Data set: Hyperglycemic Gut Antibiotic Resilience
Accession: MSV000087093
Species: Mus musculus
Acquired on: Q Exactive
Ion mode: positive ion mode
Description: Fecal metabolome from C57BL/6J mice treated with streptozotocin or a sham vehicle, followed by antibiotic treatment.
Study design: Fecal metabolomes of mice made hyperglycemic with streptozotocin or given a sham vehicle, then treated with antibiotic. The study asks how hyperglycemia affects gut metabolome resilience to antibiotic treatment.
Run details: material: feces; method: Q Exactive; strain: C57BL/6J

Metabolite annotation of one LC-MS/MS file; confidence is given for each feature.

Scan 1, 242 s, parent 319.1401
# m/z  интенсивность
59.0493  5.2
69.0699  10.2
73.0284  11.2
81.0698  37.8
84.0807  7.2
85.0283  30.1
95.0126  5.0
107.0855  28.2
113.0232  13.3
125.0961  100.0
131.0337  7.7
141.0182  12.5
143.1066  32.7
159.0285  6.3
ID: Composition C14H23O8+; not identified further.
Peak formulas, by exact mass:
  59.0493 = C3H7O+
  69.0699 = C5H9+
  73.0284 = C3H5O2+
  81.0698 = C6H9+
  85.0283 = C4H5O2+
  95.0126 = C5H3O2+
  107.0855 = C8H11+
  113.0232 = C5H5O3+
  125.0961 = C8H13O+
  131.0337 = C5H7O4+
  141.0182 = C6H5O4+
  143.1066 = C8H15O2+
  159.0285 = C6H7O5+

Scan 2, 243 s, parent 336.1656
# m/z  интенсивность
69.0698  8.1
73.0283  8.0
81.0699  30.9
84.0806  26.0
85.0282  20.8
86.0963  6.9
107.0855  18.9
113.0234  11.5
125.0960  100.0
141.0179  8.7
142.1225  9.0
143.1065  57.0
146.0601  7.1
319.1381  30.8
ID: Composition C14H26NO8+; not identified further.
Peak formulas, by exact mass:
  69.0698 = C5H9+
  73.0283 = C3H5O2+
  81.0699 = C6H9+
  85.0282 = C4H5O2+
  107.0855 = C8H11+
  113.0234 = C5H5O3+
  125.0960 = C8H13O+
  141.0179 = C6H5O4+
  143.1065 = C8H15O2+
  319.1381 = C14H23O8+ loss of NH3

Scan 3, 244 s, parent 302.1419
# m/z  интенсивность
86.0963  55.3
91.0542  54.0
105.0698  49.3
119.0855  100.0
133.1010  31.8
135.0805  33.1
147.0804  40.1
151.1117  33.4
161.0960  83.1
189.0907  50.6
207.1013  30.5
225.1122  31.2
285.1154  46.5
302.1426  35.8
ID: Composition C14H24NO4S+; not identified further.
Peak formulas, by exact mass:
  91.0542 = C7H7+
  105.0698 = C8H9+
  119.0855 = C9H11+
  133.1010 = C10H13+
  135.0805 = C9H11O+
  147.0804 = C10H11O+
  151.1117 = C10H15O+
  161.0960 = C11H13O+
  189.0907 = C12H13O2+
  207.1013 = C12H15O3+ loss of C2H9NOS
  225.1122 = C12H17O4+ loss of C2H7NS
  285.1154 = C14H21O4S+ loss of NH3
  302.1426 = C14H24NO4S+ (precursor)

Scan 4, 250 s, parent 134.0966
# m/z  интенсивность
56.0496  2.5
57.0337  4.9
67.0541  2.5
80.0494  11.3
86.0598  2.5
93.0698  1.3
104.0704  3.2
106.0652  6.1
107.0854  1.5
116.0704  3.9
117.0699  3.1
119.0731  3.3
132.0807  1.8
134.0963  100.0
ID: Composition C9H12N+; not identified further. May be an in-source fragment.
Peak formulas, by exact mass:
  56.0496 = C3H6N+ loss of C6H6
  67.0541 = C5H7+ loss of C4H5N
  80.0494 = C5H6N+ loss of C4H6
  93.0698 = C7H9+ loss of C2H3N
  106.0652 = C7H8N+ loss of C2H4
  107.0854 = C8H11+ loss of HCN
  117.0699 = C9H9+ loss of NH3
  119.0731 = C8H9N+•
  134.0963 = C9H12N+ (precursor)

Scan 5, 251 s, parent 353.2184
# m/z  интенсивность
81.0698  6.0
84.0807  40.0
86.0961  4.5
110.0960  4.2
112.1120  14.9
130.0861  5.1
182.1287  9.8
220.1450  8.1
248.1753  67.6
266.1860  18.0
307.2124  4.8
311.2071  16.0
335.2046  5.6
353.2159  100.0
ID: Best ion formula, uncertain: C17H29N4O4+.
Peak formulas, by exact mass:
  81.0698 = C6H9+
  84.0807 = C5H10N+
  86.0961 = C5H12N+
  110.0960 = C7H12N+
  112.1120 = C7H14N+
  130.0861 = C6H12NO2+
  182.1287 = C9H16N3O+
  220.1450 = C12H18N3O+
  248.1753 = C14H22N3O+
  266.1860 = C14H24N3O2+ loss of C3H5NO2
  307.2124 = C16H27N4O2+ loss of CH2O2
  311.2071 = C15H27N4O3+ loss of C2H2O
  353.2159 = C17H29N4O4+ (precursor)

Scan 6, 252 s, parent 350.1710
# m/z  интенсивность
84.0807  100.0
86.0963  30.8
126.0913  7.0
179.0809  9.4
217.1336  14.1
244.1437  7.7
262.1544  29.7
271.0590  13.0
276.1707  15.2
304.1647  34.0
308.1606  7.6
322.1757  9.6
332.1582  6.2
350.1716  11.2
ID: Composition C17H24N3O5+; not identified further. Likely class: Carboxylic acids and derivatives.
Peak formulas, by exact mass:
  84.0807 = C5H10N+
  86.0963 = C5H12N+
  126.0913 = C7H12NO+
  179.0809 = C9H11N2O2+
  217.1336 = C13H17N2O+
  244.1437 = C14H18N3O+
  262.1544 = C14H20N3O2+ loss of C3H4O3
  276.1707 = C15H22N3O2+ loss of C2H2O3
  304.1647 = C16H22N3O3+ loss of CH2O2
  308.1606 = C15H22N3O4+ loss of C2H2O
  322.1757 = C16H24N3O4+ loss of CO
  350.1716 = C17H24N3O5+ (precursor)

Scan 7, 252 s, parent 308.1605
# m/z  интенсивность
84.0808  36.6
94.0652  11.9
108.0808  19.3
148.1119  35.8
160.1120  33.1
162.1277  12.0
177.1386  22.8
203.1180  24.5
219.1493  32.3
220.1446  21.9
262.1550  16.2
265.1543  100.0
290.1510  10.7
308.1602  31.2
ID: Composition C15H22N3O4+; not identified further. Likely class: Carboxylic acids and derivatives.
Peak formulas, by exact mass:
  84.0808 = C5H10N+
  94.0652 = C6H8N+
  108.0808 = C7H10N+
  148.1119 = C10H14N+
  160.1120 = C11H14N+
  162.1277 = C11H16N+
  177.1386 = C11H17N2+
  203.1180 = C12H15N2O+
  219.1493 = C13H19N2O+ loss of C2H3NO3
  220.1446 = C12H18N3O+ loss of C3H4O3
  262.1550 = C14H20N3O2+ loss of CH2O2
  265.1543 = C14H21N2O3+ loss of HNCO
  290.1510 = C15H20N3O3+ loss of H2O
  308.1602 = C15H22N3O4+ (precursor)

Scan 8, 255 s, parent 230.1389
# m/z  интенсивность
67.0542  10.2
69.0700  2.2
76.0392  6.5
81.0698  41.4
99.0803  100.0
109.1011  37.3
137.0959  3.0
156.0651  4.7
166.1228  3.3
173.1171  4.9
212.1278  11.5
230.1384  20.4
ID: Composition C11H20NO4+; not identified further.
Peak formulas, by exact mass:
  67.0542 = C5H7+
  76.0392 = C2H6NO2+
  81.0698 = C6H9+
  99.0803 = C6H11O+
  109.1011 = C8H13+
  156.0651 = C7H10NO3+ loss of C4H10O
  173.1171 = C9H17O3+ loss of C2H3NO
  212.1278 = C11H18NO3+ loss of H2O
  230.1384 = C11H20NO4+ (precursor)

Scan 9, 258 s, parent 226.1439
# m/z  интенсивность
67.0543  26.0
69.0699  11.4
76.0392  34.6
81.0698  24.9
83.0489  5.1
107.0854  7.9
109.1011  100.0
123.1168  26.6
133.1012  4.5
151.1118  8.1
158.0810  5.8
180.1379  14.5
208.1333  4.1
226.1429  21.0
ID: Level 3: related to the [M+H-H2O]+ ion of 3-hydroxy-4-decenoic acid, CCCCCC=CC(O)CC(=O)O, with +C2H3NO (+57.0215 Da). That gives C12H20NO3+. The scaffold is a hypothesis.
Peak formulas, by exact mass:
  67.0543 = C5H7+
  69.0699 = C5H9+
  81.0698 = C6H9+
  83.0489 = C5H7O+
  107.0854 = C8H11+
  109.1011 = C8H13+
  123.1168 = C9H15+
  133.1012 = C10H13+ loss of C2H7NO3
  151.1118 = C10H15O+ loss of C2H5NO2
  158.0810 = C7H12NO3+ loss of C5H8
  180.1379 = C11H18NO+ loss of CH2O2
  208.1333 = C12H18NO2+ loss of H2O
  226.1429 = C12H20NO3+ (precursor)

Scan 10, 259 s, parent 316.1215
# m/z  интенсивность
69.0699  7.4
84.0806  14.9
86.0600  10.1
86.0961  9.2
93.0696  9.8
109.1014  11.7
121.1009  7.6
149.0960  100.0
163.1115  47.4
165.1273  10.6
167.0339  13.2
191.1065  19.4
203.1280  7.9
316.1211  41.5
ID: Composition C14H22NO5S+; not identified further.
Peak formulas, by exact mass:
  69.0699 = C5H9+
  84.0806 = C5H10N+
  86.0600 = C4H8NO+
  86.0961 = C5H12N+
  93.0696 = C7H9+
  109.1014 = C8H13+
  121.1009 = C9H13+
  149.0960 = C10H13O+
  163.1115 = C11H15O+
  165.1273 = C11H17O+
  167.0339 = C8H7O4+
  191.1065 = C12H15O2+
  203.1280 = C10H19O4+
  316.1211 = C14H22NO5S+ (precursor)

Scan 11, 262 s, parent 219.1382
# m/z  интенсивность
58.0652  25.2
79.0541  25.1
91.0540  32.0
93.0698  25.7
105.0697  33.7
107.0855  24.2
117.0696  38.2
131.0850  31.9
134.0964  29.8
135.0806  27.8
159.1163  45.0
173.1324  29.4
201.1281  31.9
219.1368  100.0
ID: Composition C14H19O2+; not identified further.
Peak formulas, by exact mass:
  79.0541 = C6H7+
  91.0540 = C7H7+
  93.0698 = C7H9+
  105.0697 = C8H9+
  107.0855 = C8H11+
  117.0696 = C9H9+
  131.0850 = C10H11+ loss of C4H8O2
  135.0806 = C9H11O+ loss of C5H8O
  159.1163 = C12H15+ loss of C2H4O2
  173.1324 = C13H17+ loss of CH2O2
  201.1281 = C14H17O+ loss of H2O
  219.1368 = C14H19O2+ (precursor)

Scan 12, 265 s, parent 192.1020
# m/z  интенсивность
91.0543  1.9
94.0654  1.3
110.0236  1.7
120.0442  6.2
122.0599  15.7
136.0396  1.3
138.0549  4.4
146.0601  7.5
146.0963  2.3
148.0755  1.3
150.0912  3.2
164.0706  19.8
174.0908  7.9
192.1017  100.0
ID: Composition C11H14NO2+; not identified further.
Peak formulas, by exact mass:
  91.0543 = C7H7+
  94.0654 = C6H8N+ loss of C5H6O2
  110.0236 = C5H4NO2+ loss of C6H10
  120.0442 = C7H6NO+ loss of C4H8O
  122.0599 = C7H8NO+ loss of C4H6O
  136.0396 = C7H6NO2+ loss of C4H8
  138.0549 = C7H8NO2+ loss of C4H6
  146.0601 = C9H8NO+ loss of C2H6O
  146.0963 = C10H12N+ loss of CH2O2
  148.0755 = C9H10NO+ loss of C2H4O
  150.0912 = C9H12NO+ loss of C2H2O
  164.0706 = C9H10NO2+ loss of C2H4
  174.0908 = C11H12NO+ loss of H2O
  192.1017 = C11H14NO2+ (precursor)
